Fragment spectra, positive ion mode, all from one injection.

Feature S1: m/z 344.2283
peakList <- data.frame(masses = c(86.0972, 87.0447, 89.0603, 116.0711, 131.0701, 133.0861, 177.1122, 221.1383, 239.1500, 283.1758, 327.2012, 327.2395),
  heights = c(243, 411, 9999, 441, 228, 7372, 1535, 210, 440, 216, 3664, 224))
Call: Best structure, with high confidence: heptaethylene glycol, OCCOCCOCCOCCOCCOCCOCCO (C14H30O8, [M+NH4]+). Likely class: Organooxygen compounds. (p = 0.96). It comes off at 3.3 min.
Chance of each structure for C14H30O8 [M+NH4]+: heptaethylene glycol, OCCOCCOCCOCCOCCOCCOCCO 0.96 | none of these 0.04

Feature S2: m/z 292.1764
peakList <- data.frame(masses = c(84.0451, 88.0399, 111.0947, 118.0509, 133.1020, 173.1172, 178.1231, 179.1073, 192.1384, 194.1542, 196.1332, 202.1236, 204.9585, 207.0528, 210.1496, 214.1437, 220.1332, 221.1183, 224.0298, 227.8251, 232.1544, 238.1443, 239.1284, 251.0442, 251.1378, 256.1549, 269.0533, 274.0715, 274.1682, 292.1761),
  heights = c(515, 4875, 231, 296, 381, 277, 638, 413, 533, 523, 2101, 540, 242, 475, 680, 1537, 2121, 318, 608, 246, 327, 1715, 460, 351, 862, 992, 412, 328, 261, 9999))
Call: Fragments: 220.1332 C13H18NO2+, 196.1332 C11H18NO2+, 88.0399 C3H6NO2+. Formula only (level 4): C13H25NO6, [M+H]+. It comes off at 3.3 min.

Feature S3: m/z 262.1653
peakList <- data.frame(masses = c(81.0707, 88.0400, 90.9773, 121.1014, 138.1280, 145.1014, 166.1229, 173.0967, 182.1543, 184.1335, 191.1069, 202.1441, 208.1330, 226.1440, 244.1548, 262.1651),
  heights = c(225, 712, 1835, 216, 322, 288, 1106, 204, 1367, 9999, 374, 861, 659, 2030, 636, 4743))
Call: Composition C12H24NO5+; not identified further. (p = 1.00). It comes off at 3.4 min.

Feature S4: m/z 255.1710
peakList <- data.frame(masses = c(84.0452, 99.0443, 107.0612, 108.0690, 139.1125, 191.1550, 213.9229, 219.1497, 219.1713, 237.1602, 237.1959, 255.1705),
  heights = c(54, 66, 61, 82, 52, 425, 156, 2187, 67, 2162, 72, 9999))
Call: Ion C13H23N2O3+, likely [M+H]+ of C13H22N2O3; structure open. (p = 0.72). It comes off at 3.3 min.
Chance of each structure for C13H22N2O3 [M+H]+: O=C(O)CCCCCCCCC(O)c1cnc[nH]1 (in silico) 0.11 | none of these 0.89

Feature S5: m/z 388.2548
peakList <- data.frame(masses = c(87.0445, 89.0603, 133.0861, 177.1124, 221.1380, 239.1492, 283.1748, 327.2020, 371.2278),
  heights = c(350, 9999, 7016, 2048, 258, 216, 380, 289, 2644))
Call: Best structure, with high confidence: Octaethylene glycol, OCCOCCOCCOCCOCCOCCOCCOCCO (C16H34O9, [M+NH4]+). Likely class: Organooxygen compounds. (p = 0.91). It comes off at 3.6 min.
Chance of each structure for C16H34O9 [M+NH4]+: Octaethylene glycol, OCCOCCOCCOCCOCCOCCOCCOCCO 0.91 | none of these 0.09

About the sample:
Source: Mus musculus
MS platform: Q Exactive
Study design: Mice were fed a normal, iron-enriched (0.6% Fe) or iron-depleted diet for about three months. Fecal metabolites were tracked over time to see how dietary iron changes the gut metabolome.
Method: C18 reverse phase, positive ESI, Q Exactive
Extract: methanol-water (4:1)
Health: healthy
Material: feces
Study: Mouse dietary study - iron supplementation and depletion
Keywords: Dietary study, iron, metals
